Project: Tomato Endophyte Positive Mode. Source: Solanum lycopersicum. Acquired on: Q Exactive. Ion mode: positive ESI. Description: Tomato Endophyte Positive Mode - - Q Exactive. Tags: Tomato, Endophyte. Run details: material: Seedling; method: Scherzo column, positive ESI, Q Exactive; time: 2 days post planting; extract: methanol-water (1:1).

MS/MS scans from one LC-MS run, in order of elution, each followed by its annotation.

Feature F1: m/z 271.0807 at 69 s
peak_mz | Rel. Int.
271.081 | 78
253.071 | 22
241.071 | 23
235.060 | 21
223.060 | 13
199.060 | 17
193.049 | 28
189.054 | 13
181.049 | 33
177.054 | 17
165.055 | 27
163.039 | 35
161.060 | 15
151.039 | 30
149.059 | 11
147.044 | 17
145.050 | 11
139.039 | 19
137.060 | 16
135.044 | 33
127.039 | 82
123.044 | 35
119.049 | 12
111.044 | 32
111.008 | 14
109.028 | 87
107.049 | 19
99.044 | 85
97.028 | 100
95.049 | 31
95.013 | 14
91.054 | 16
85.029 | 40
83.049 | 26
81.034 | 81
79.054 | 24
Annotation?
Composition C12H15O7+; not identified further. Estimated probability 0.99.
Annotated peaks: 79.054: C6H7+; 81.034: C5H5O+; 83.049: C5H7O+; 85.029: C4H5O2+; 91.054: C7H7+; 95.013: C5H3O2+; 95.049: C6H7O+; 97.028: C5H5O2+; 99.044: C5H7O2+; 107.049: C7H7O+; 109.028: C6H5O2+; 111.008: C5H3O3+; 111.044: C6H7O2+; 119.049: C8H7O+; 123.044: C7H7O2+; 127.039: C6H7O3+; 135.044: C8H7O2+; 137.060: C8H9O2+; 139.039: C7H7O3+; 145.050: C6H9O4+; 147.044: C9H7O2+; 149.059: C9H9O2+; 151.039: C8H7O3+; 161.060: C10H9O2+; 163.039: C9H7O3+; 165.055: C9H9O3+; 177.054: C10H9O3+; 181.049: C9H9O4+; 189.054: C11H9O3+; 193.049: C10H9O4+; 199.060: C9H11O5+; 223.060: C11H11O5+; 235.060: C12H11O5+; 241.071: C11H13O6+; 253.071: C12H13O6+; 271.081: C12H15O7+ (precursor)

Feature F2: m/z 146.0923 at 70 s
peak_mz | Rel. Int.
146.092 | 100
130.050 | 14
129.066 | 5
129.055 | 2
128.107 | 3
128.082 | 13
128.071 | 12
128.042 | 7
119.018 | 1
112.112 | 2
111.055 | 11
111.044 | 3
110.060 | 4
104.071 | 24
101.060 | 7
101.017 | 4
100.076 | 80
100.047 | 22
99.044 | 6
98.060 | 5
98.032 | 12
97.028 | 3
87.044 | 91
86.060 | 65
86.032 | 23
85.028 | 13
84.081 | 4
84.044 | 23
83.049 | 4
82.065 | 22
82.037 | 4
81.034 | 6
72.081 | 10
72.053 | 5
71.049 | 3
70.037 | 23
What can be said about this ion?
Likely formula C5H11N3O2 ([M+H]+, ion C5H12N3O2+). Estimated probability 0.98.
Annotated peaks: 72.081: C4H10N+; 84.044: C4H6NO+; 85.028: C4H5O2+; 86.060: C4H8NO+; 87.044: C4H7O2+; 104.071: C4H10NO2+; 111.055: C5H7N2O+; 128.082: C5H10N3O+; 129.066: C5H9N2O2+; 146.092: C5H12N3O2+ (precursor)
Possible structures for C5H11N3O2 [M+H]+ (probability): 4-guanidinobutanoic acid, NC(N)=NCCCC(=O)O 12%; other 88%

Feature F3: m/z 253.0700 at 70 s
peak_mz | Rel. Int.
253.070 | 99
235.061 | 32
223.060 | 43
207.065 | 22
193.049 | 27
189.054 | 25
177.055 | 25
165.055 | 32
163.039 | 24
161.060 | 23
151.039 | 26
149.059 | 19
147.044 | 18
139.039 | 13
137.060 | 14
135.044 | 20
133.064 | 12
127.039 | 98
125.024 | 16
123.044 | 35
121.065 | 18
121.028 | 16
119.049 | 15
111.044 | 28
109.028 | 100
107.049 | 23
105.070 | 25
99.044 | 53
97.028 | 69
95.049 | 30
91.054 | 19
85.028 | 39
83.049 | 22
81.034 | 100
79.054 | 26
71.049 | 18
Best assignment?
Composition C12H13O6+; not identified further. Estimated probability 0.97. May be an in-source fragment of F1.
Annotated peaks: 71.049: C4H7O+; 79.054: C6H7+; 81.034: C5H5O+; 83.049: C5H7O+; 85.028: C4H5O2+; 91.054: C7H7+; 95.049: C6H7O+; 97.028: C5H5O2+; 99.044: C5H7O2+; 105.070: C8H9+; 107.049: C7H7O+; 109.028: C6H5O2+; 111.044: C6H7O2+; 119.049: C8H7O+; 121.028: C7H5O2+; 121.065: C8H9O+; 123.044: C7H7O2+; 125.024: C6H5O3+; 127.039: C6H7O3+; 133.064: C9H9O+; 135.044: C8H7O2+; 137.060: C8H9O2+; 139.039: C7H7O3+; 147.044: C9H7O2+; 149.059: C9H9O2+; 151.039: C8H7O3+; 161.060: C10H9O2+; 163.039: C9H7O3+; 165.055: C9H9O3+; 177.055: C10H9O3+; 189.054: C11H9O3+; 193.049: C10H9O4+; 207.065: C11H11O4+; 223.060: C11H11O5+; 235.061: C12H11O5+; 253.070: C12H13O6+ (precursor)

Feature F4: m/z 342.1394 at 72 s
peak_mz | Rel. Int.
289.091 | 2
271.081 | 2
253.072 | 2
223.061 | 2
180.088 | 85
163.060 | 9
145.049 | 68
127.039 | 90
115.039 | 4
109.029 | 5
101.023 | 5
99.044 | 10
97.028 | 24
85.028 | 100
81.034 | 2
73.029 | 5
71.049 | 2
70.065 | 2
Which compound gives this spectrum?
Composition C12H24NO10+; not identified further. Estimated probability 1.00.
Annotated peaks: 73.029: C3H5O2+; 85.028: C4H5O2+; 97.028: C5H5O2+; 99.044: C5H7O2+; 101.023: C4H5O3+; 109.029: C6H5O2+; 115.039: C5H7O3+; 127.039: C6H7O3+; 145.049: C6H9O4+; 163.060: C6H11O5+

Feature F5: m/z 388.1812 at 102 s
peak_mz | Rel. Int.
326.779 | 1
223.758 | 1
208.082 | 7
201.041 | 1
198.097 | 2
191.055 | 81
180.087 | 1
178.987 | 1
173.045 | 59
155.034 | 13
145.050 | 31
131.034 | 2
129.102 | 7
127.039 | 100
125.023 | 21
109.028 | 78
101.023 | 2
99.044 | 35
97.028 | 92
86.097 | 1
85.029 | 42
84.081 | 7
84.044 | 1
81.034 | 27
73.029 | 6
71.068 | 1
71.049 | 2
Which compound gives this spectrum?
Likely formula C14H26O11 ([M+NH4]+, ion C14H30NO11+). Estimated probability 0.97.
Annotated peaks: 73.029: C3H5O2+; 81.034: C5H5O+; 85.029: C4H5O2+; 97.028: C5H5O2+; 99.044: C5H7O2+; 109.028: C6H5O2+; 125.023: C6H5O3+; 127.039: C6H7O3+; 145.050: C6H9O4+; 155.034: C7H7O4+; 173.045: C7H9O5+; 191.055: C7H11O6+; 208.082: C7H14NO6+

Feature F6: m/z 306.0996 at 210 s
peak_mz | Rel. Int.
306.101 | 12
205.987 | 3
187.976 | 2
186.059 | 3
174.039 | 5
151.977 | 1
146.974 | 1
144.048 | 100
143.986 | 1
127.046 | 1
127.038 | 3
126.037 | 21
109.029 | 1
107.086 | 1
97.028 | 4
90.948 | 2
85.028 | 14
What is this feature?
Likely formula C12H19NO6S ([M+H]+, ion C12H20NO6S+). Estimated probability 0.96.
Annotated peaks: 85.028: C4H5O2+; 97.028: C5H5O2+; 126.037: C6H8NS+; 144.048: C6H10NOS+; 174.039: C6H8NO5+; 306.101: C12H20NO6S+ (precursor)
Possible structures for C12H19NO6S [M+H]+ (probability): Cc1ncsc1CCOC1OC(CO)C(O)C(O)C1O (in silico) 21%; Cc1csc(CCOC2OC(CO)C(O)C(O)C2O)n1 3%; other 76%

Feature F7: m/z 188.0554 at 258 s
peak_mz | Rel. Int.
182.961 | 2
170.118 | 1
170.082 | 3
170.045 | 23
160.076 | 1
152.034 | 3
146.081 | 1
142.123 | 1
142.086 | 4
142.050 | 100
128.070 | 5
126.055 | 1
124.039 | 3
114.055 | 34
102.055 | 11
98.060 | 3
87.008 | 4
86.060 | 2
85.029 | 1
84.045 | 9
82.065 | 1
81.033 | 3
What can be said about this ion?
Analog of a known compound (O=C(O)CCCC(C(=O)O)N1CC(O)CC1C(=O)O); mass difference -88.0524, -C4H8O2. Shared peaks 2, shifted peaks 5. So [M+H]+ of C7H9NO5. The link is tentative.
Annotated peaks: 86.060: C4H8NO+; 114.055: C5H8NO2+; 124.039: C6H6NO2+; 142.050: C6H8NO3+; 170.045: C7H8NO4+

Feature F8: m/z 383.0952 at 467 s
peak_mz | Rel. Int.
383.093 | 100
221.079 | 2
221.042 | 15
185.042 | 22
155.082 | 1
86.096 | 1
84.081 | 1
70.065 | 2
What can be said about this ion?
Likely formula C15H20O10 ([M+Na]+, ion C15H20NaO10+). Estimated probability 0.99.
Annotated peaks: 185.042: C6H10NaO5+; 221.042: C9H10NaO5+; 221.079: C10H14NaO4+; 383.093: C15H20NaO10+ (precursor)
Possible structures for C15H20O10 [M+Na]+ (probability): Benzoic acid + 1O, 2MeO, O-Hex, COc1cc(C(=O)OC2OC(CO)C(O)C(O)C2O)cc(OC)c1O 7%; Glucosyringic acid, COc1cc(C(=O)O)cc(OC)c1OC1OC(CO)C(O)C(O)C1O 7%; other 86%

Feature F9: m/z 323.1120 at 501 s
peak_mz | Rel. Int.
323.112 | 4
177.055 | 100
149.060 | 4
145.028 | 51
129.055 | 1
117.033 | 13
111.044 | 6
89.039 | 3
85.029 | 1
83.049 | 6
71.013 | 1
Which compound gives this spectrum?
Composition C16H19O7+; not identified further. Class: Cinnamic acids and derivatives. Estimated probability 1.00.
Annotated peaks: 83.049: C5H7O+; 111.044: C6H7O2+; 117.033: C8H5O+; 145.028: C9H5O2+; 149.060: C9H9O2+; 177.055: C10H9O3+; 323.112: C16H19O7+ (precursor)

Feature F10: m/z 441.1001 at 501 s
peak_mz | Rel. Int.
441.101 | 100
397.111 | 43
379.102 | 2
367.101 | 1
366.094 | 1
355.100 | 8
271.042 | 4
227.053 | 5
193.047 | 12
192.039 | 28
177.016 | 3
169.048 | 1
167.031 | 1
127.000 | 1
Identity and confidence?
Likely formula C17H22O12 ([M+Na]+, ion C17H22NaO12+). Class: Organooxygen compounds. Estimated probability 0.99.
Annotated peaks: 177.016: C7H6NaO4+; 192.039: C8H9NaO4+•; 193.047: C8H10NaO4+; 227.053: C8H12NaO6+; 271.042: C9H12NaO8+; 355.100: C14H20NaO9+; 397.111: C16H22NaO10+; 441.101: C17H22NaO12+ (precursor)
Possible structures for C17H22O12 [M+Na]+ (probability): COc1cc(O)cc(OC)c1OC1OC(COC(=O)CC(=O)O)C(O)C(O)C1O (in silico) 13%; COc1cc(OC2OC(COC(=O)CC(=O)O)C(O)C(O)C2O)cc(OC)c1O (in silico) 11%; other 76%

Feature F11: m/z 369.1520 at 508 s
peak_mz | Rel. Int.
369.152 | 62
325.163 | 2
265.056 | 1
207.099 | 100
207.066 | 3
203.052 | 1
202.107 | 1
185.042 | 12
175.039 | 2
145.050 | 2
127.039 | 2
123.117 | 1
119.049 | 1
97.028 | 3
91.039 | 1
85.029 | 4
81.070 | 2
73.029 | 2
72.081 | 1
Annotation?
Likely formula C16H26O8 ([M+Na]+, ion C16H26NaO8+). Estimated probability 0.96.
Annotated peaks: 85.029: C4H5O2+; 185.042: C6H10NaO5+; 207.099: C10H16NaO3+; 369.152: C16H26NaO8+ (precursor)

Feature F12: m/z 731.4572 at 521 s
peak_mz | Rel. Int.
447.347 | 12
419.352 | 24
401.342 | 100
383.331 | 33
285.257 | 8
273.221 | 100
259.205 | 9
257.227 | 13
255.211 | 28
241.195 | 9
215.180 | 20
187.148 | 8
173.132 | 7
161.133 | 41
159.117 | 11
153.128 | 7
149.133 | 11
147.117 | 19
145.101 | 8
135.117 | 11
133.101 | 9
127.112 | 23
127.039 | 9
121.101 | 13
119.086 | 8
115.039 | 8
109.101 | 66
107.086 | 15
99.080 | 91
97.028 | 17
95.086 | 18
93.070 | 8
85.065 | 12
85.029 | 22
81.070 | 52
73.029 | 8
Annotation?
Likely formula C38H66O13 ([M+H]+, ion C38H67O13+). Class: Steroids and steroid derivatives. Estimated probability 0.98.
Annotated peaks: 73.029: C3H5O2+; 81.070: C6H9+; 85.029: C4H5O2+; 85.065: C5H9O+; 93.070: C7H9+; 95.086: C7H11+; 97.028: C5H5O2+; 99.080: C6H11O+; 107.086: C8H11+; 109.101: C8H13+; 115.039: C5H7O3+; 119.086: C9H11+; 121.101: C9H13+; 127.039: C6H7O3+; 127.112: C8H15O+; 133.101: C10H13+; 135.117: C10H15+; 145.101: C11H13+; 147.117: C11H15+; 149.133: C11H17+; 153.128: C10H17O+; 159.117: C12H15+; 161.133: C12H17+; 173.132: C13H17+; 187.148: C14H19+; 215.180: C16H23+; 241.195: C18H25+; 255.211: C19H27+; 257.227: C19H29+; 259.205: C18H27O+; 273.221: C19H29O+; 285.257: C21H33+; 383.331: C27H43O+; 401.342: C27H45O2+; 419.352: C27H47O3+; 447.347: C28H47O4+
